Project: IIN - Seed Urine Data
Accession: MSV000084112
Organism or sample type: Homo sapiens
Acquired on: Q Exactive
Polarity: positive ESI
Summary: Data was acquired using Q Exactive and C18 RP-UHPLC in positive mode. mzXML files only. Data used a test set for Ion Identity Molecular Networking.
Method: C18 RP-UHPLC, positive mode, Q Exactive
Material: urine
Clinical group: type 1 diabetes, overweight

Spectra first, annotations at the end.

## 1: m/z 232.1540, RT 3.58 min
214.144, 4.1 (C11H20NO3+ (H2O lost))
187.149, 4.1
186.149, 20.9 (C10H20NO2+ (CH2O2 lost))
186.091, 6.7
133.101, 4.7 (C10H13+ (CH9NO4 lost))
132.102, 33.3 (C6H14NO2+)
109.101, 7.1
107.085, 4.8
95.085, 4.9
93.070, 5.1
86.096, 100.0 (C5H12N+)
81.070, 4.9
## 2: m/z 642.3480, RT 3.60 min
430.296, 9.8 (C26H40NO4+)
412.283, 38.4 (C26H38NO3+)
337.251, 17.7 (C24H33O+)
333.063, 100.0 (C19H11NO5+•)
319.241, 13.0 (C24H31+)
304.190, 8.5 (C18H26NO3+)
227.143, 4.7 (C16H19O+)
209.133, 11.2 (C16H17+)
179.070, 6.5 (C10H11O3+)
159.117, 4.1 (C12H15+)
158.081, 4.4 (C7H12NO3+)
76.040, 8.9 (C2H6NO2+)
## 3: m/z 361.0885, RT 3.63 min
361.088, 11.9 (precursor)
217.122, 19.0
199.021, 100.0 (C6H8NaO6+)
185.057, 34.9 (C10H10NaO2+)
181.011, 26.4 (C6H6NaO5+)
167.143, 8.9
167.106, 21.9 (C10H15O2+)
157.101, 9.8 (C12H13+)
149.132, 10.5
149.096, 8.8 (C10H13O+)
145.065, 12.8 (C10H9O+)
135.117, 9.6 (C10H15+)
126.022, 15.3
123.044, 9.1 (C7H7O2+)
121.101, 17.8 (C9H13+)
121.065, 18.2 (C8H9O+)
119.086, 10.5 (C9H11+)
107.086, 9.7 (C8H11+)
105.070, 8.6 (C8H9+)
95.085, 12.9 (C7H11+)
93.070, 20.1 (C7H9+)
81.070, 13.1 (C6H9+)
## 4: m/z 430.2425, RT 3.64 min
306.096, 12.3
253.141, 11.9
219.174, 11.8 (C15H23O+)
201.164, 66.5 (C15H21+)
173.132, 16.9 (C13H17+)
161.132, 26.5 (C12H17+)
159.117, 58.2 (C12H15+)
147.117, 15.7 (C11H15+)
145.101, 100.0 (C11H13+)
135.117, 13.0 (C10H15+)
133.101, 25.8 (C10H13+)
131.085, 34.4 (C10H11+)
121.101, 26.2 (C9H13+)
119.085, 32.0 (C9H11+)
117.070, 13.1 (C9H9+)
109.101, 20.9 (C8H13+)
107.085, 42.1 (C8H11+)
105.070, 52.6 (C8H9+)
95.085, 38.5 (C7H11+)
93.070, 34.1 (C7H9+)
91.054, 11.1 (C7H7+)
81.070, 39.4 (C6H9+)
## 5: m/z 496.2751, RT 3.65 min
267.195, 21.5 (C16H27O3+)
249.185, 21.2 (C16H25O2+)
185.117, 44.6 (C10H17O3+)
167.107, 100.0 (C10H15O2+)
165.091, 6.8 (C10H13O2+)
159.029, 7.3 (C6H7O5+)
155.107, 7.7 (C9H15O2+)
151.112, 12.2 (C10H15O+)
149.096, 14.6 (C10H13O+)
145.086, 12.3 (C7H13O3+)
141.018, 28.0 (C6H5O4+)
139.112, 29.6 (C9H15O+)
137.096, 6.0 (C9H13O+)
131.086, 7.5 (C10H11+)
127.075, 10.5 (C7H11O2+)
121.101, 58.0 (C9H13+)
99.080, 7.5 (C6H11O+)
93.070, 13.0 (C7H9+)
81.070, 12.1 (C6H9+)
79.054, 7.3 (C6H7+)
71.013, 6.5 (C3H3O2+)
57.034, 8.1 (C3H5O+)
## 6: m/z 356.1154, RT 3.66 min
356.116, 8.5 (precursor)
277.162, 8.4
276.159, 100.0 (C16H22NO3+ (SO3 lost))
153.115, 4.1
138.091, 6.8 (C8H12NO+)
123.044, 13.6 (C7H7O2+)
112.076, 4.3 (C6H10NO+)
86.096, 14.7 (C5H12N+)
## 7: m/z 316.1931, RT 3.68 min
316.193, 23.3 (precursor)
299.167, 64.8 (C16H27O3S+ (NH3 lost))
221.154, 40.5 (C14H21O2+ (C2H9NOS lost))
203.143, 41.1 (C14H19O+)
185.132, 34.3 (C14H17+)
175.148, 33.0 (C13H19+)
161.132, 100.0 (C12H17+)
159.117, 24.4 (C12H15+)
147.080, 27.2 (C10H11O+)
133.101, 36.5 (C10H13+)
121.101, 49.9 (C9H13+)
119.086, 65.5 (C9H11+)
107.085, 36.7 (C8H11+)
105.070, 43.5 (C8H9+)
95.085, 57.1 (C7H11+)
93.070, 68.5 (C7H9+)
91.054, 34.9 (C7H7+)
85.065, 44.6 (C5H9O+)
81.070, 66.1 (C6H9+)
79.054, 48.6 (C6H7+)
71.049, 49.4 (C4H7O+)
67.054, 36.3 (C5H7+)
## 8: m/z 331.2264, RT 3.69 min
331.227, 100.0 (precursor)
313.215, 17.6 (C21H29O2+ (H2O lost))
295.205, 12.5 (C21H27O+ (2 H2O lost))
283.205, 8.5 (C20H27O+ (CH4O2 lost))
271.205, 41.4 (C19H27O+ (C2H4O2 lost))
253.195, 29.1 (C19H25+ (C2H6O3 lost))
189.127, 7.2 (C13H17O+)
175.112, 8.5 (C12H15O+)
161.096, 15.3 (C11H13O+)
149.132, 10.1 (C11H17+)
147.117, 8.6 (C11H15+)
133.101, 7.2 (C10H13+)
130.050, 6.7
123.117, 10.1 (C9H15+)
119.085, 6.8 (C9H11+)
109.101, 8.9 (C8H13+)
107.085, 9.3 (C8H11+)
105.070, 7.0 (C8H9+)
95.085, 8.8 (C7H11+)
93.070, 9.6 (C7H9+)
85.028, 25.2 (C4H5O2+)
81.070, 14.1 (C6H9+)
## 9: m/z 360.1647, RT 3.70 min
300.161, 5.5
287.163, 4.8
185.117, 9.2 (C10H17O3+)
167.107, 61.0 (C10H15O2+)
149.096, 26.8 (C10H13O+)
141.018, 5.0 (C6H5O4+)
131.085, 7.8 (C10H11+)
125.060, 7.5 (C7H9O2+)
123.080, 5.0 (C8H11O+)
122.105, 5.4
121.101, 100.0 (C9H13+)
119.085, 4.6 (C9H11+)
113.023, 5.0 (C5H5O3+)
111.044, 15.9 (C6H7O2+)
107.085, 5.7 (C8H11+)
97.065, 5.3 (C6H9O+)
95.085, 11.6 (C7H11+)
93.070, 46.2 (C7H9+)
85.029, 12.8 (C4H5O2+)
81.070, 12.6 (C6H9+)
79.054, 17.8 (C6H7+)
67.055, 8.0 (C5H7+)
## 10: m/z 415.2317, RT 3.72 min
221.190, 83.9 (C15H25O+)
220.178, 41.5
219.175, 25.8 (C15H23O+)
205.195, 29.0 (C15H25+)
203.179, 77.3 (C15H23+)
161.133, 38.0 (C12H17+)
149.132, 86.7 (C11H17+)
147.117, 47.4 (C11H15+)
135.117, 100.0 (C10H15+)
133.101, 36.5 (C10H13+)
123.117, 73.6 (C9H15+)
121.101, 43.7 (C9H13+)
119.086, 62.5 (C9H11+)
111.117, 45.8 (C8H15+)
109.101, 65.1 (C8H13+)
107.085, 80.1 (C8H11+)
105.070, 54.5 (C8H9+)
95.085, 84.5 (C7H11+)
93.070, 60.9 (C7H9+)
83.086, 23.4 (C6H11+)
81.070, 73.2 (C6H9+)
69.070, 40.3 (C5H9+)
## 11: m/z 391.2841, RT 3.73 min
373.273, 6.6 (C24H37O3+ (H2O lost))
355.263, 36.7 (C24H35O2+ (2 H2O lost))
337.252, 10.3 (C24H33O+ (3 H2O lost))
181.122, 36.7 (C11H17O2+)
181.065, 9.0 (C13H9O+)
179.144, 12.9 (C12H19O+)
167.034, 9.9 (C8H7O4+)
161.133, 11.3 (C12H17+)
149.023, 100.0 (C8H5O3+)
145.101, 9.0 (C11H13+)
135.117, 10.4 (C10H15+)
133.101, 7.4 (C10H13+)
131.053, 8.4
130.050, 40.5
121.101, 6.5 (C9H13+)
111.044, 7.8 (C6H7O2+)
107.086, 7.0 (C8H11+)
95.085, 13.9 (C7H11+)
84.044, 8.3
81.070, 9.2 (C6H9+)
71.086, 15.8 (C5H11+)
57.070, 9.7 (C4H9+)
## 12: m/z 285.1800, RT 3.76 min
285.181, 17.2 (precursor)
268.154, 6.8 (C14H22NO4+ (NH3 lost))
156.138, 9.6 (C9H18NO+)
147.076, 36.3 (C5H11N2O3+)
139.112, 22.0 (C9H15O+)
130.050, 100.0 (C5H8NO3+)
129.066, 24.8 (C5H9N2O2+)
111.117, 5.2 (C8H15+)
101.071, 8.7 (C4H9N2O+)
85.028, 6.2 (C4H5O2+)
84.044, 23.4 (C4H6NO+)
83.060, 8.9 (C4H7N2+)
69.070, 17.3 (C5H9+)
## 13: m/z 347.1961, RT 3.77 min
347.196, 87.7 (precursor)
319.201, 41.3 (C18H27N2O3+ (CO lost))
273.195, 64.6 (C17H25N2O+ (C2H2O3 lost))
244.136, 10.9
222.113, 12.8 (C12H16NO3+)
167.107, 10.5 (C10H15O2+)
165.091, 13.6 (C10H13O2+)
154.123, 100.0 (C9H16NO+)
153.127, 15.3 (C10H17O+)
135.117, 29.1 (C10H15+)
128.143, 23.5 (C8H18N+)
122.027, 12.2
121.101, 10.9 (C9H13+)
119.085, 11.9 (C9H11+)
107.086, 26.8 (C8H11+)
105.070, 12.6 (C8H9+)
98.060, 13.9 (C5H8NO+)
95.085, 15.6 (C7H11+)
93.070, 21.3 (C7H9+)
85.101, 22.9 (C6H13+)
85.029, 10.9 (C4H5O2+)
81.070, 16.1 (C6H9+)
## 14: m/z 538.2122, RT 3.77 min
327.122, 6.3 (C19H19O5+)
317.050, 4.3 (C12H13O10+)
177.039, 8.2 (C6H9O6+)
169.122, 14.3 (C10H17O2+)
159.029, 36.1 (C6H7O5+)
151.112, 6.2 (C10H15O+)
141.018, 100.0 (C6H5O4+)
131.034, 5.9 (C5H7O4+)
123.117, 11.7 (C9H15+)
113.024, 7.4 (C5H5O3+)
95.013, 5.7 (C5H3O2+)
85.028, 14.0 (C4H5O2+)
## 15: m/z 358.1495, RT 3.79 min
166.094, 5.6
165.091, 100.0 (C10H13O2+)
147.080, 11.6 (C10H11O+)
141.018, 8.3 (C6H5O4+)
123.044, 19.6 (C7H7O2+)
85.028, 14.8 (C4H5O2+)
## 16: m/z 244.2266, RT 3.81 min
244.227, 100.0 (precursor)
202.144, 3.5
161.136, 4.3
160.133, 20.8 (C8H18NO2+ (C6H12 lost))
157.142, 5.2
156.138, 28.2 (C9H18NO+ (C5H12O lost))
115.131, 8.8
114.128, 76.5 (C7H16N+)
95.085, 3.2 (C7H11+)
81.070, 3.4 (C6H9+)
62.060, 3.3 (C2H8NO+)
58.066, 25.7 (C3H8N+)
## 17: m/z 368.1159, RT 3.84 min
368.116, 13.2 (precursor)
289.162, 5.7
288.159, 66.4 (C17H22NO3+ (SO3 lost))
204.074, 6.0
203.070, 100.0 (C12H11O3+)
175.075, 4.3 (C11H11O2+)
152.107, 4.1 (C9H14NO+)
137.060, 17.4 (C8H9O2+)
112.076, 4.6 (C6H10NO+)
86.097, 4.6 (C5H12N+)
## 18: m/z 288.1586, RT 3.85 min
288.159, 50.8 (precursor)
229.143, 4.8
204.074, 6.8
203.070, 100.0 (C12H11O3+ (C5H11N lost))
175.075, 4.2 (C11H11O2+)
143.049, 4.1 (C10H7O+)
137.060, 18.5 (C8H9O2+)
112.076, 5.1 (C6H10NO+)
85.028, 57.7 (C4H5O2+)
84.081, 5.1 (C5H10N+)
69.070, 4.2 (C5H9+)
60.081, 6.6 (C3H10N+)
## 19: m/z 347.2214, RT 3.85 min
347.222, 100.0 (precursor)
329.211, 41.1 (C21H29O3+ (H2O lost))
311.200, 18.1 (C21H27O2+ (2 H2O lost))
299.200, 8.6 (C20H27O2+ (CH4O2 lost))
271.205, 8.6 (C19H27O+ (C2H4O3 lost))
269.190, 13.2 (C19H25O+ (C2H6O3 lost))
243.175, 11.8 (C17H23O+)
225.164, 9.6 (C17H21+)
153.127, 10.1 (C10H17O+)
149.132, 35.2 (C11H17+)
147.117, 10.5 (C11H15+)
145.101, 9.7 (C11H13+)
139.075, 8.3 (C8H11O2+)
135.117, 23.0 (C10H15+)
121.101, 10.8 (C9H13+)
119.085, 10.8 (C9H11+)
107.086, 17.2 (C8H11+)
105.070, 11.4 (C8H9+)
95.086, 22.9 (C7H11+)
93.070, 19.0 (C7H9+)
85.028, 9.6 (C4H5O2+)
81.070, 16.7 (C6H9+)
## 20: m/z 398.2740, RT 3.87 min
223.169, 5.5
205.159, 5.9 (C14H21O+)
139.112, 4.5 (C9H15O+)
131.070, 100.0 (C6H11O3+)
117.091, 6.2 (C6H13O2+)
103.075, 17.6 (C5H11O2+)
99.080, 6.4 (C6H11O+)
95.085, 5.3 (C7H11+)
93.070, 4.6 (C7H9+)
85.028, 4.5 (C4H5O2+)
81.070, 5.2 (C6H9+)
71.086, 6.6 (C5H11+)
59.050, 75.7 (C3H7O+)
## 21: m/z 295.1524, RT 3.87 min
295.151, 18.5 (precursor)
279.122, 5.3 (C15H19O5+ (CH4 lost))
277.142, 7.4 (C16H21O4+ (H2O lost))
259.132, 9.8 (C16H19O3+ (2 H2O lost))
241.122, 8.8 (C16H17O2+ (3 H2O lost))
213.128, 5.0 (C15H17O+ (CH6O4 lost))
163.075, 4.7 (C10H11O2+)
153.127, 5.9 (C10H17O+)
149.060, 5.3 (C9H9O2+)
148.084, 19.3
147.080, 100.0 (C10H11O+)
135.117, 6.8 (C10H15+)
131.085, 8.3 (C10H11+)
130.050, 16.0
121.101, 5.7 (C9H13+)
105.070, 5.2 (C8H9+)
95.086, 5.1 (C7H11+)
93.070, 10.2 (C7H9+)
84.044, 5.2
81.070, 6.8 (C6H9+)
79.054, 6.4 (C6H7+)
69.070, 6.2 (C5H9+)
## 22: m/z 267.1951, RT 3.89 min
249.185, 74.1 (C16H25O2+ (H2O lost))
249.147, 45.7
231.174, 66.5 (C16H23O+ (2 H2O lost))
213.164, 37.1 (C16H21+ (3 H2O lost))
189.164, 48.4 (C14H21+ (C2H6O3 lost))
163.112, 45.0 (C11H15O+)
147.117, 49.3 (C11H15+)
145.101, 69.1 (C11H13+)
137.096, 36.1 (C9H13O+)
135.116, 63.8 (C10H15+)
135.080, 35.3 (C9H11O+)
133.101, 64.8 (C10H13+)
121.101, 57.3 (C9H13+)
119.086, 72.2 (C9H11+)
109.101, 72.2 (C8H13+)
107.086, 69.0 (C8H11+)
105.070, 61.4 (C8H9+)
101.060, 50.2 (C5H9O2+)
95.085, 78.7 (C7H11+)
93.070, 86.6 (C7H9+)
81.070, 100.0 (C6H9+)
79.054, 33.6 (C6H7+)
## 23: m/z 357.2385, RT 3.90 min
357.239, 21.4 (precursor)
339.228, 5.8 (C18H31N2O4+ (H2O lost))
321.217, 9.1 (C18H29N2O3+ (2 H2O lost))
293.222, 9.3
147.113, 13.8 (C6H15N2O2+)
130.086, 35.4 (C6H12NO2+)
129.102, 15.7 (C6H13N2O+)
95.085, 4.0 (C7H11+)
85.028, 17.8
84.081, 100.0 (C5H10N+)
81.070, 4.9 (C6H9+)
## 24: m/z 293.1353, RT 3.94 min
293.135, 100.0 (precursor)
275.199, 4.2
275.131, 10.0
203.061, 5.0
171.138, 6.2 (C10H19O2+)
154.131, 4.9
153.127, 30.6 (C10H17O+)
145.102, 4.2 (C11H13+)
143.088, 4.1
135.117, 20.9 (C10H15+)
131.085, 4.5 (C10H11+)
123.117, 5.6 (C9H15+)
119.086, 5.3 (C9H11+)
109.101, 7.4 (C8H13+)
107.086, 6.7 (C8H11+)
97.065, 5.5 (C6H9O+)
95.086, 8.5 (C7H11+)
93.070, 8.9 (C7H9+)
83.086, 4.0 (C6H11+)
81.070, 10.6 (C6H9+)
69.070, 13.1 (C5H9+)
67.055, 4.6 (C5H7+)
## 25: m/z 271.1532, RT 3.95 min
235.133, 74.0 (C14H19O3+ (2 H2O lost))
217.122, 80.5 (C14H17O2+ (3 H2O lost))
211.108, 35.6
199.112, 27.4 (C14H15O+ (H8O4 lost))
193.123, 71.3 (C12H17O2+ (C2H6O3 lost))
189.127, 33.8 (C13H17O+ (CH6O4 lost))
175.112, 74.9 (C12H15O+ (C2H8O4 lost))
171.117, 48.0 (C13H15+)
157.101, 38.1 (C12H13+)
151.112, 25.2 (C10H15O+)
147.117, 63.2 (C11H15+)
135.080, 49.1 (C9H11O+)
133.101, 72.9 (C10H13+)
133.065, 23.7 (C9H9O+)
129.055, 100.0 (C6H9O3+)
123.080, 27.3 (C8H11O+)
121.065, 28.9 (C8H9O+)
111.044, 44.1 (C6H7O2+)
105.070, 26.5 (C8H9+)
93.070, 25.3 (C7H9+)
91.054, 37.0 (C7H7+)
81.070, 27.7 (C6H9+)

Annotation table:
1 (232.1540): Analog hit: N-acetyl-l-leucine | CC(=O)NC(CC(C)C)C(=O)O | [M+H]+ | delta +58.0419 | +C3H6O. (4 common, 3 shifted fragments) Ion C11H22NO4+, neutral C11H21NO4. The link is tentative.
2 (642.3480): Ion C32H52NO12+, likely [M+H]+ of C32H51NO12; structure open. Class: Steroids and steroid derivatives.
Structure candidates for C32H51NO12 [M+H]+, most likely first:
CC(CCC(=O)NCC(=O)O)C1CCC2C3C(O)CC4CC(OC5OC(C(=O)O)C(O)C(O)C5O)CCC4(C)C3CC(O)C12C, p=0.43
CC(CCC(=O)NCC(=O)O)C1CCC2C3CCC4CC(OC5OC(C(=O)O)C(O)C(O)C5O)CC(O)C4(C)C3CC(O)C12C, p=0.09
something else, p=0.48
3 (361.0885): Ion C16H18NaO8+, likely [M+Na]+ of C16H18O8; structure open. Class: Organooxygen compounds.
4 (430.2425): Ion C21H36NO8+, likely [M+NH4]+ of C21H32O8; structure open. (p = 0.99)
5 (496.2751): Ion C22H42NO11+, likely [M+NH4]+ of C22H38O11; structure open.
6 (356.1154): Ion C16H22NO6S+, likely [M+H]+ of C16H21NO6S; structure open. Class: Organic sulfuric acids and derivatives.
Structure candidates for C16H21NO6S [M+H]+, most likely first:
O=C(C=CCCc1ccc(OS(=O)(=O)O)c(O)c1)N1CCCCC1 (in silico), p=0.09
O=C(C=CCCc1ccc(O)c(OS(=O)(=O)O)c1)N1CCCCC1 (in silico), p=0.06
something else, p=0.85
7 (316.1931): Best ion formula, uncertain: C16H30NO3S+. (p = 0.78)
8 (331.2264): The ion is C21H31O3+.
9 (360.1647): Ion C16H26NO8+, likely [M+NH4]+ of C16H22O8; structure open. (p = 0.97)
10 (415.2317): The ion is C21H35O8+.
11 (391.2841): The ion is C24H39O4+.
Structure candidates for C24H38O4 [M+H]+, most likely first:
Dioctyl Phthalate, CCCCCCCCOC(=O)c1ccccc1C(=O)OCCCCCCCC, p=0.09
CC(CCC(=O)O)C1CCC2C3CC(=O)C4CC(O)CCC4(C)C3CCC12C, p=0.08
3beta-Hydroxy-11-oxo-5beta-cholan-24-oic Acid, CC(CCC(=O)O)C1CCC2C3CCC4CC(O)CCC4(C)C3C(=O)CC12C, p=0.06
3alpha,12beta-Dihydroxy-5beta-chol-9(11)-en-24-oic Acid, CC(CCC(=O)O)C1CCC2C3CCC4CC(O)CCC4(C)C3=CC(O)C12C, p=0.06
something else, p=0.71
12 (285.1800): The ion is C14H25N2O4+. Class: Carboxylic acids and derivatives.
13 (347.1961): Best ion formula, uncertain: C19H27N2O4+.
14 (538.2122): Ion C22H36NO14+, likely [M+NH4]+ of C22H32O14; structure open.
15 (358.1495): Ion C16H24NO8+, likely [M+NH4]+ of C16H20O8; structure open. Class: Organooxygen compounds. (p = 1.00).
Structure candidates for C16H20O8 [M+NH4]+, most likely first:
CC(C)c1ccc(C(=O)OC2OC(C(=O)O)C(O)C(O)C2O)cc1 (in silico), p=0.13
something else, p=0.87
16 (244.2266): Ion C14H30NO2+, likely [M+H]+ of C14H29NO2; structure open.
17 (368.1159): Ion C17H22NO6S+, likely [M+H]+ of C17H21NO6S; structure open. (p = 0.99).
Structure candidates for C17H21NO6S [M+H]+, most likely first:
COc1cc(C=CC=CC(=O)N2CCCCC2)ccc1OS(=O)(=O)O (in silico), p=0.21
something else, p=0.79
18 (288.1586): The ion is C17H22NO3+. Class: Phenols.
19 (347.2214): The ion is C21H31O4+.
20 (398.2740): Ion C18H40NO8+, likely [M+NH4]+ of C18H36O8; structure open. Class: Organooxygen compounds. (p = 0.95).
Structure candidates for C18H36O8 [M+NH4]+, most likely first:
CC(O)COC(C)COC(C)COC(C)COC(C)COC(C)C(=O)O (in silico), p=0.20
CC(O)COC(C)COC(C)COC(C)C(=O)OC(C)COC(C)CO, p=0.03
something else, p=0.77
21 (295.1524): The ion is C16H23O5+. This ion alone may not settle the call.
22 (267.1951): The ion is C16H27O3+.
23 (357.2385): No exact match. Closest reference: FA 12:2 amide of lysine ([M+H]+ 325.2486), shifted by +31.9898 (+O2). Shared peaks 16, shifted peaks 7. Likely C18H32N2O5, observed as [M+H]+. Most simply two more oxygens, position undetermined. The scaffold is a hypothesis.
24 (293.1353): The ion is C14H22NaO5+. This ion alone may not settle the call. (p = 0.92)
25 (271.1532): The ion is C14H23O5+. (p = 0.93)
